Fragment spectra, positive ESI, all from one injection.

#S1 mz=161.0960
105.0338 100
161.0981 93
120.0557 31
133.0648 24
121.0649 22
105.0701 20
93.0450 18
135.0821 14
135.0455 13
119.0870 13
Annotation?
Composition C11H13O+; not identified further. RT 0.3 min.
Fragment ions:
m/z 105.0338 C7H5O+
m/z 105.0701 C8H9+
m/z 121.0649 C8H9O+
m/z 133.0648 C9H9O+
m/z 161.0981 C11H13O+ precursor

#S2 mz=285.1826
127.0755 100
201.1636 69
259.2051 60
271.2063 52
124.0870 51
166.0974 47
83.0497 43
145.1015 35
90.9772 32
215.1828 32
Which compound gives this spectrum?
Composition C17H26NaO2+; not identified further. Another ion of the same compound would help confirm this. RT 5.1 min.
Fragment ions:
m/z 83.0497 C5H7O+
m/z 127.0755 C7H11O2+
m/z 145.1015 C11H13+
m/z 201.1636 C15H21+

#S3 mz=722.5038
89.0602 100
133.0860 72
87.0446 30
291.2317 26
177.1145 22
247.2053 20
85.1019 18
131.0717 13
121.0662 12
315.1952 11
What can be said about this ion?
Composition C37H72NO12+; not identified further. Class: Phenol ethers. RT 5.4 min.
Fragment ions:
m/z 85.1019 C6H13+
m/z 87.0446 C4H7O2+
m/z 89.0602 C4H9O2+
m/z 133.0860 C6H13O3+
m/z 177.1145 C11H15NO+•
m/z 247.2053 C17H27O+
m/z 291.2317 C19H31O2+
m/z 315.1952 C20H27O3+

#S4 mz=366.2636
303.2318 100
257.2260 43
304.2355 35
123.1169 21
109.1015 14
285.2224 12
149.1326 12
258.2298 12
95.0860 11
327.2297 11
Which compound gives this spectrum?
C21H36NO4+; most likely C21H32O4 as [M+NH4]+. No structure assigned. RT 5.5 min.
Fragment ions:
m/z 95.0860 C7H11+
m/z 109.1015 C8H13+
m/z 123.1169 C9H15+
m/z 149.1326 C11H17+
m/z 257.2260 C19H29+
m/z 285.2224 C20H29O+
m/z 303.2318 C20H31O2+

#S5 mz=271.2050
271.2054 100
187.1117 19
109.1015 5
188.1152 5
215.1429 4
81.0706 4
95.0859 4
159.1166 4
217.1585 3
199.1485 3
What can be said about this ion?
Composition C19H27O+; not identified further. RT 5.6 min.
Fragment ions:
m/z 81.0706 C6H9+
m/z 95.0859 C7H11+
m/z 109.1015 C8H13+
m/z 159.1166 C12H15+
m/z 187.1117 C13H15O+
m/z 199.1485 C15H19+
m/z 215.1429 C15H19O+
m/z 217.1585 C15H21O+
m/z 271.2054 C19H27O+ precursor

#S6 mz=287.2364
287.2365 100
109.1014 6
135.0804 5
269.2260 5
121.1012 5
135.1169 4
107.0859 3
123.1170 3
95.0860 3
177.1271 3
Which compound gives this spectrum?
Composition C20H31O+; not identified further. RT 5.8 min.
Fragment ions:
m/z 95.0860 C7H11+
m/z 107.0859 C8H11+
m/z 109.1014 C8H13+
m/z 121.1012 C9H13+
m/z 123.1170 C9H15+
m/z 135.0804 C9H11O+
m/z 135.1169 C10H15+
m/z 177.1271 C12H17O+
m/z 269.2260 C20H29+
m/z 287.2365 C20H31O+ precursor

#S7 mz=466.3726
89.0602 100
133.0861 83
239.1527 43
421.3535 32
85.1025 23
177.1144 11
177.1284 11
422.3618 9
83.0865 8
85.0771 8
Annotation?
Composition C24H52NO7+; not identified further. RT 5.8 min.
Fragment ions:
m/z 83.0865 C6H11+
m/z 177.1284 C12H17O+
m/z 239.1527 C13H21NO3+•
m/z 421.3535 C23H49O6+

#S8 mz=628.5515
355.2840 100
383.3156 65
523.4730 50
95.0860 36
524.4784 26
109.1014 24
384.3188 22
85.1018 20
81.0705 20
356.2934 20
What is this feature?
C37H74NO6+; most likely C37H70O6 as [M+NH4]+. No structure assigned. RT 6.3 min.
Fragment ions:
m/z 81.0705 C6H9+
m/z 85.1018 C6H13+
m/z 95.0860 C7H11+
m/z 109.1014 C8H13+
m/z 355.2840 C21H39O4+
m/z 383.3156 C23H43O4+
m/z 523.4730 C33H63O4+

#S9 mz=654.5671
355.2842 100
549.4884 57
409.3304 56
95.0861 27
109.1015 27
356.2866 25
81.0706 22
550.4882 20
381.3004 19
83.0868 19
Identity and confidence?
C39H76NO6+; most likely C39H72O6 as [M+NH4]+. No structure assigned. RT 6.4 min.
Fragment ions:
m/z 81.0706 C6H9+
m/z 95.0861 C7H11+
m/z 109.1015 C8H13+
m/z 355.2842 C21H39O4+
m/z 381.3004 C23H41O4+
m/z 549.4884 C35H65O4+

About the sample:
Mass spectrometer: Orbitrap (Q-Exactive)
Study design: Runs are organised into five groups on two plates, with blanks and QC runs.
Sample metadata: run type: blank
Repository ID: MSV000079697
